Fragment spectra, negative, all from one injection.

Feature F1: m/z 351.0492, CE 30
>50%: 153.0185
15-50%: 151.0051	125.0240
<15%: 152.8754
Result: Ion C13H16ClO9-, likely [M+Cl]- of C13H16O9; structure open. This ion alone may not settle the call. Estimated probability 0.92. RT = 98 s.
Assigned peaks: m/z 125.0240 C6H5O3- | m/z 153.0185 C7H5O4-

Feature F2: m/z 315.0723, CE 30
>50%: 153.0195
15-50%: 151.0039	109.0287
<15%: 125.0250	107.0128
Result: Ion C13H15O9-, likely [M-H]- of C13H16O9; structure open. Class: Organooxygen compounds. Estimated probability 0.98. RT = 100 s.
Assigned peaks: m/z 109.0287 C6H5O2- | m/z 125.0250 C6H5O3- | m/z 153.0195 C7H5O4-
Ranked candidates for C13H16O9 [M-H]-: O=Cc1c(O)cc(O)cc1OC1OC(CO)C(O)C(O)C1O (in silico), p=0.07 | Protocatechuic acid 4-O-beta-glucoside, O=C(O)c1ccc(OC2OC(CO)C(O)C(O)C2O)c(O)c1, p=0.03 | 2,3-dihydroxybenzoic acid 3-O-glucoside, O=C(O)c1cccc(OC2OC(CO)C(O)C(O)C2O)c1O, p=0.03 | other, p=0.87

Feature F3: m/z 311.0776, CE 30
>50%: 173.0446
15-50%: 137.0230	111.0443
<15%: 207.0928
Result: The ion is C14H15O8-. Class: Organooxygen compounds. Estimated probability 1.00. RT = 114 s.
Assigned peaks: m/z 111.0443 C6H7O2- | m/z 173.0446 C7H9O5-

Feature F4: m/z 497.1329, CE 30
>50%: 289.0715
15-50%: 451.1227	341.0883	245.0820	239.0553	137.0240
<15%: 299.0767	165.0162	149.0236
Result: The ion is C22H25O13-. Class: Flavonoids. Estimated probability 1.00. RT = 115 s.
Assigned peaks: m/z 137.0240 C7H5O3- | m/z 149.0236 C8H5O3- | m/z 239.0553 C11H11O6- | m/z 245.0820 C14H13O4- | m/z 289.0715 C15H13O6- | m/z 299.0767 C13H15O8- | m/z 341.0883 C15H17O9- | m/z 451.1227 C21H23O11-

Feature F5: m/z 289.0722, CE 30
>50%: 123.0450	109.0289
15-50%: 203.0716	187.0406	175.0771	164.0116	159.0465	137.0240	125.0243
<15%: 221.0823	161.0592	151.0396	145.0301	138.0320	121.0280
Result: Tentative: epicatechin (C15H14O6, [M-H]-), Oc1cc(O)c2c(c1)OC(c1ccc(O)c(O)c1)C(O)C2, or a close isomer. Alternative with the same formula: 3`,4,4`,5,7-Pentahydroxyflavan (Oc1cc(O)c2c(c1)OC(c1ccc(O)c(O)c1)CC2O). Compound class: Phenylpropanoids and polyketides > Flavonoids. RT = 120 s.
Assigned peaks: m/z 109.0289 C6H5O2- | m/z 123.0450 C7H7O2- | m/z 125.0243 C6H5O3- | m/z 137.0240 C7H5O3- | m/z 145.0301 C9H5O2- | m/z 151.0396 C8H7O3- | m/z 175.0771 C11H11O2- | m/z 187.0406 C11H7O3- | m/z 203.0716 C12H11O3-

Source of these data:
Organism: Ipomoea batatas
Acquired on: Shimadzu LCMS-9030
Strain: Bellevue
Method: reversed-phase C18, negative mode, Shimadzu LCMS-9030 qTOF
Extract: 80% methanol
Material: leaves
This injection: number: 4; sample source: leaves Biological Replication
Title: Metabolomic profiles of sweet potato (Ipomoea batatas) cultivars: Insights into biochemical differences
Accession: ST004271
